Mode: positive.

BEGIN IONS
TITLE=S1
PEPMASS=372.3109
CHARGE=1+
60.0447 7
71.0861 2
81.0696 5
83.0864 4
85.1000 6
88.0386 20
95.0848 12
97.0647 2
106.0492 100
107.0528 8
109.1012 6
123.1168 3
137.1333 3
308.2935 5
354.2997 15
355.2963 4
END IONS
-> Assigned ions: 106.0492 C3H8NO3+, 88.0386 C3H6NO2+. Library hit: Ser-C18:0; C21H41NO4; [M+H]+; CCCCCCCCCCCCCCCCCC(=O)NC(CO)C(=O)O. Chain, branch and double-bond positions are not determined. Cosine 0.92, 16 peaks. RT 5.9 min.

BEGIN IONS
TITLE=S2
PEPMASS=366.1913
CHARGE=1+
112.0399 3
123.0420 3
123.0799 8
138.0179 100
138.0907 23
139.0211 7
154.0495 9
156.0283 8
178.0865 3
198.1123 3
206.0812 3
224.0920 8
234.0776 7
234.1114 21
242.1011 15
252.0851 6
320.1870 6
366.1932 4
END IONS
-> Main product ions: 242.1011 C11H16NO5+, 234.1114 C13H16NO3+, 224.0920 C11H14NO4+, 154.0495 C7H8NO3+, 138.0907 C8H12NO+, 138.0179 C6H4NO3+. Likely formula C19H27NO6 ([M+H]+, ion C19H28NO6+). RT 4.9 min.
Chance of each structure for C19H27NO6 [M+H]+: Harzianic acid, CCCC=CC=CC(O)=C1C(=O)C(CC(O)(C(=O)O)C(C)C)N(C)C1=O (45%) | not listed (55%)

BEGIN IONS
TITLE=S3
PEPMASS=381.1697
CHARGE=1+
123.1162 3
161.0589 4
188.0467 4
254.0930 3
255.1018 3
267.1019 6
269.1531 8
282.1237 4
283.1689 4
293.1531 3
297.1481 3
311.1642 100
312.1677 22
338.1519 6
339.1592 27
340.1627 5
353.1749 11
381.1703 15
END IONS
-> Fragments: 353.1749 C22H25O4+, 339.1592 C21H23O4+, 311.1642 C20H23O3+, 269.1531 C18H21O2+. The ion is C23H25O5+. RT 5.4 min.

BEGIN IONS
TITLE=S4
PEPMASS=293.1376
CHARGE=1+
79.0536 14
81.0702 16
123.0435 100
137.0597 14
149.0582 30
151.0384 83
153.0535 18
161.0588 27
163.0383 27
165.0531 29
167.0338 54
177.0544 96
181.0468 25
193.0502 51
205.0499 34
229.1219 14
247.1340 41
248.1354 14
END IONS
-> Peaks explained: 205.0499 C11H9O4+, 177.0544 C10H9O3+, 167.0338 C8H7O4+, 151.0384 C8H7O3+. Tentative: curvularin (C16H20O5, [M+H]+), CC1CCCCCC(=O)c2c(O)cc(O)cc2CC(=O)O1, or a close isomer. RT 3.8 min.

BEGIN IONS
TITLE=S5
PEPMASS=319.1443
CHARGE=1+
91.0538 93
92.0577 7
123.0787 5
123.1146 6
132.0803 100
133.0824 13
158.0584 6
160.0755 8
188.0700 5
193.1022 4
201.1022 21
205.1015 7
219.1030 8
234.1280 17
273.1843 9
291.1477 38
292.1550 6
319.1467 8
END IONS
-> Fragment formulas: 132.0803 C9H10N+, 91.0538 C7H7+. Likely formula C20H18N2O2 ([M+H]+, ion C20H19N2O2+). RT 4.7 min.
Chance of each structure for C20H18N2O2 [M+H]+: 3,6-dibenzylidene-1,4-dimethylpiperazine-2,5-dione, Cn1c(=O)c(=Cc2ccccc2)n(C)c(=O)c1=Cc1ccccc1 (48%) | not listed (52%)

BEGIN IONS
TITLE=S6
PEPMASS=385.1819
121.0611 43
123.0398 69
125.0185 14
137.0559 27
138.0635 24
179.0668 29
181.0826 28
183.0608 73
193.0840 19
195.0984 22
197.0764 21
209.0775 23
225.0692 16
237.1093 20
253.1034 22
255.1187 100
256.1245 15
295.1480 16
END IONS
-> No confident match or formula. RT 8.2 min.

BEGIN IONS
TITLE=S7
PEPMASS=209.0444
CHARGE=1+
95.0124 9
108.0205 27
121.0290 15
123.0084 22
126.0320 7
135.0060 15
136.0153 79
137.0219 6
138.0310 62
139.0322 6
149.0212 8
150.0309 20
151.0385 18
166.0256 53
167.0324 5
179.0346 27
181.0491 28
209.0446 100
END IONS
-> Main product ions: 181.0491 C9H9O4+, 151.0385 C8H7O3+, 121.0290 C7H5O2+, 95.0124 C5H3O2+. The ion is C10H9O5+. RT 3.8 min.

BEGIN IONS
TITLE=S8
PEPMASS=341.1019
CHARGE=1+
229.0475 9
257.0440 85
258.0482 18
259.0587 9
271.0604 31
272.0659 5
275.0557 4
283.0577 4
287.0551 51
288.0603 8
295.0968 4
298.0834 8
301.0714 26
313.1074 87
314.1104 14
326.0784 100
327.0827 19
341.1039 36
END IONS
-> Fragments: 313.1074 C18H17O5+, 257.0440 C14H9O5+. The ion is C19H17O6+. RT 4.7 min.

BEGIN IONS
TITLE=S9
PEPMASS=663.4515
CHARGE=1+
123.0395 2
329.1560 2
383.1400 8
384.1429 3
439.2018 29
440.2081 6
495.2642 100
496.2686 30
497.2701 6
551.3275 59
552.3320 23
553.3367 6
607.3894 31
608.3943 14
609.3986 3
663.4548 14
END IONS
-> The precursor loses C4H8 (butene) to 607.3894. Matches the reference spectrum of Tris(2,4-di-tert-butylphenyl)phosphate. Formula C42H63O4P, ion [M+H]+, structure CC(C)(C)c1ccc(OP(=O)(Oc2ccc(C(C)(C)C)cc2C(C)(C)C)Oc2ccc(C(C)(C)C)cc2C(C)(C)C)c(C(C)(C)C)c1. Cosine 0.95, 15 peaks. RT 8.6 min.

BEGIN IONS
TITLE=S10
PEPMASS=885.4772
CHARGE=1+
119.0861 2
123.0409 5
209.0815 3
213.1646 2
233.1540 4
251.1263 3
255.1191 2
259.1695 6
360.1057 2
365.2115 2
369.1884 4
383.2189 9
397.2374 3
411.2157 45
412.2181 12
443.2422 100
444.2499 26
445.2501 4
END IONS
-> Main product ions: 443.2422 C26H35O6+, 411.2157 C25H31O5+, 369.1884 C19H29O7+, 259.1695 C17H23O2+. The ion is C52H69O12+. RT 4.3 min.

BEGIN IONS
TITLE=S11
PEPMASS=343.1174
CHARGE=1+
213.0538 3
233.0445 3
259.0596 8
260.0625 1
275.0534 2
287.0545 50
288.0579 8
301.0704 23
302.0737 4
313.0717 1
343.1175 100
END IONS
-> Main product ions: 301.0704 C16H13O6+, 287.0545 C15H11O6+. The ion is C19H19O6+. RT 4.8 min.

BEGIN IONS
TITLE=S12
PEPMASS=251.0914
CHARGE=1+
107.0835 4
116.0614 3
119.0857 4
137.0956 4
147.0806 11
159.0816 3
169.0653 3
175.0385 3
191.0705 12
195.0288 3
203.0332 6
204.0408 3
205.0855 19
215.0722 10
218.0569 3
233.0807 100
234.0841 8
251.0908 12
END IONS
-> Fragment formulas: 233.0807 C13H13O4+, 205.0855 C12H13O3+. Best structure, with high confidence: Citrinin, CC1=C2C(=COC(C)C2C)C(=O)C(C(=O)O)=C1O (C13H14O5, [M+H]+). Likely class: Benzopyrans. RT 3.9 min.
Chance of each structure for C13H14O5 [M+H]+: Citrinin, CC1=C2C(=COC(C)C2C)C(=O)C(C(=O)O)=C1O (98%) | not listed (2%)

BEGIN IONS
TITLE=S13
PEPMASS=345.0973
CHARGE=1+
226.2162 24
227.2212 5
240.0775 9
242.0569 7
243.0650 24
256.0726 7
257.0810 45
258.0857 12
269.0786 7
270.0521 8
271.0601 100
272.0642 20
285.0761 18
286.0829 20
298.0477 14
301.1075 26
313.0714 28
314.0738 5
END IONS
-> Neutral losses: CO2 (carbon dioxide) to 301.1075, C3H6O2 (methyl acetate or propionic acid) to 271.0601. Level 2: Trypacidin | C18H16O7 | [M+H]+ | COC(=O)C1=CC(=O)C=C(OC)C12Oc1cc(C)cc(OC)c1C2=O. Class: Benzofurans. RT 4.0 min.

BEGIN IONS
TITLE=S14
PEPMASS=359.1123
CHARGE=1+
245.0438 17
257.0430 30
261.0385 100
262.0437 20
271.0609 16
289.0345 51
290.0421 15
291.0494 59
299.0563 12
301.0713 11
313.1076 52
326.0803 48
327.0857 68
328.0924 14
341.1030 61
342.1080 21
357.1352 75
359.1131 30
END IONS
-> Peaks explained: 327.0857 C18H15O6+, 313.1076 C18H17O5+, 291.0494 C14H11O7+, 261.0385 C13H9O6+. The ion is C19H19O7+. RT 4.1 min.

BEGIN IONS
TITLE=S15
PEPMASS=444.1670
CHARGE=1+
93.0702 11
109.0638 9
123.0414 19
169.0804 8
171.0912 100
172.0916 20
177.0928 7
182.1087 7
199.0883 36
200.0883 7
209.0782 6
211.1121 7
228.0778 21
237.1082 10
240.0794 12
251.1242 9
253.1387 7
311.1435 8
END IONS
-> Assigned ions: 240.0794 C18H10N+, 171.0912 C11H11N2+. Likely formula C24H21N5O4 ([M+H]+, ion C24H22N5O4+). Likely class: Diazanaphthalenes. RT 3.8 min.
Chance of each structure for C24H21N5O4 [M+H]+: BRD-K35234321-001-01-9, CC1C(=O)N2c3ccccc3C3(O)CC4C(=O)NC(C)(c5nc6ccccc6c(=O)n54)N1C23 (30%) | Fumiquinazoline, CC1NC2N(C1=O)c1ccccc1C21CC2C(=O)NC(C)(O1)c1nc3ccccc3c(=O)n12 (19%) | Cottoquinazoline F, CC1NC2N(C1=O)c1ccccc1C21CC2C(=O)N(C)C(O1)c1nc3ccccc3c(=O)n12 (16%) | not listed (35%)

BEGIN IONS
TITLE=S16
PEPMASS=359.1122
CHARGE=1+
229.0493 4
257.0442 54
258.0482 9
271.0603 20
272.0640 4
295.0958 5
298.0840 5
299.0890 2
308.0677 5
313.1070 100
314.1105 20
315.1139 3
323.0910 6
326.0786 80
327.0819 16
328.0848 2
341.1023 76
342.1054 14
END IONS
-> Fragment formulas: 341.1023 C19H17O6+, 323.0910 C19H15O5+, 313.1070 C18H17O5+, 295.0958 C18H15O4+, 271.0603 C15H11O5+, 257.0442 C14H9O5+. Likely formula C19H18O7 ([M+H]+, ion C19H19O7+). RT 4.6 min.

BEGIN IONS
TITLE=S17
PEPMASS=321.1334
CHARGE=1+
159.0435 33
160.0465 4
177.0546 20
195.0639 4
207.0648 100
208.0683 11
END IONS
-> Fragment formulas: 207.0648 C11H11O4+, 177.0546 C10H9O3+, 159.0435 C10H7O2+. Putatively mycophenolic acid (C17H20O6, [M+H]+): C(CC(C)=CCc1c(O)c2c(c(C)c1OC)COC2=O)C(=O)O. RT 4.0 min.

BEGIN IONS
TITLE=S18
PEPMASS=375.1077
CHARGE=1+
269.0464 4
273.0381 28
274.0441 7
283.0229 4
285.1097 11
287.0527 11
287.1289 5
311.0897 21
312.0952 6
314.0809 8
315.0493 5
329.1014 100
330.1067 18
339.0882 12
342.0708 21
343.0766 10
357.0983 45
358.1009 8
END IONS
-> The ion is C19H19O8+. Another ion of the same compound would help confirm this. RT 4.3 min.

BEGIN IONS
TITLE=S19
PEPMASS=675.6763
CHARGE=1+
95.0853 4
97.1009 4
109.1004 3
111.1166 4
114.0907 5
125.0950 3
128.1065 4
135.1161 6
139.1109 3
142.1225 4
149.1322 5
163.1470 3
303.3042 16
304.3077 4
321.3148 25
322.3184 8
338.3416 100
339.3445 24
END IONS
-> Main product ions: 338.3416 C22H44NO+, 321.3148 C22H41O+, 303.3042 C22H39+, 149.1322 C11H17+, 135.1161 C10H15+, 114.0907 C6H12NO+. The ion is C44H87N2O2+. Likely class: Fatty Acyls. RT 6.8 min.

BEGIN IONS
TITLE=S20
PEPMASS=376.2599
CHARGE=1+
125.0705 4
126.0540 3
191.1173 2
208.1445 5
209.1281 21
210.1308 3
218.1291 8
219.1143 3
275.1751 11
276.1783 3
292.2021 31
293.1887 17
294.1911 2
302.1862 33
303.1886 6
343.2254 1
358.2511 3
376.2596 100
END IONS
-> Peaks explained: 302.1862 C17H24N3O2+, 292.2021 C16H26N3O2+, 275.1751 C16H23N2O2+, 209.1281 C11H17N2O2+. The ion is C21H34N3O3+. RT 4.4 min.

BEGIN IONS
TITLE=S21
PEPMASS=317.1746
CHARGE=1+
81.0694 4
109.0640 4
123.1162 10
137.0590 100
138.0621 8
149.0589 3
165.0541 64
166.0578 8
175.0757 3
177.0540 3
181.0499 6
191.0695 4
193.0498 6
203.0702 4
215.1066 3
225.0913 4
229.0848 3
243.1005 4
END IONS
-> Main product ions: 193.0498 C10H9O4+, 165.0541 C9H9O3+, 123.1162 C9H15+. Neutral formula C19H24O4 ([M+H]+); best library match 6-[(3E,5E,7S)-5,7-dimethyl-2-oxonona-3,5-dienyl]-2,4-dihydroxy-3-methylbenzaldehyde, SMILES CCC(C)C=C(C)C=CC(=O)Cc1cc(O)c(C)c(O)c1C=O. The isomer CCC(C)=CC(C)=CCC(=O)Cc1cc(O)c(C)c(O)c1C=O fits about as well. (Organooxygen compounds). RT 5.0 min.

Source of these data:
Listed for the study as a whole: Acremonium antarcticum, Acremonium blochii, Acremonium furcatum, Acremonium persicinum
Acquired on: impact HD
Preparation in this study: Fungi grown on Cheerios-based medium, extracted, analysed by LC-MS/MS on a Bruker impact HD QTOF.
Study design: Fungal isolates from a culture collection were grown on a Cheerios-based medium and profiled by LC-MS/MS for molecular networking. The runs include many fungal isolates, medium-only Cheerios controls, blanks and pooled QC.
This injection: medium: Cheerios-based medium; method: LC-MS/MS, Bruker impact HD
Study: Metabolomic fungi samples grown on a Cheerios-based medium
Tags: Metabolomic, fungi, Microbes, Cheerios
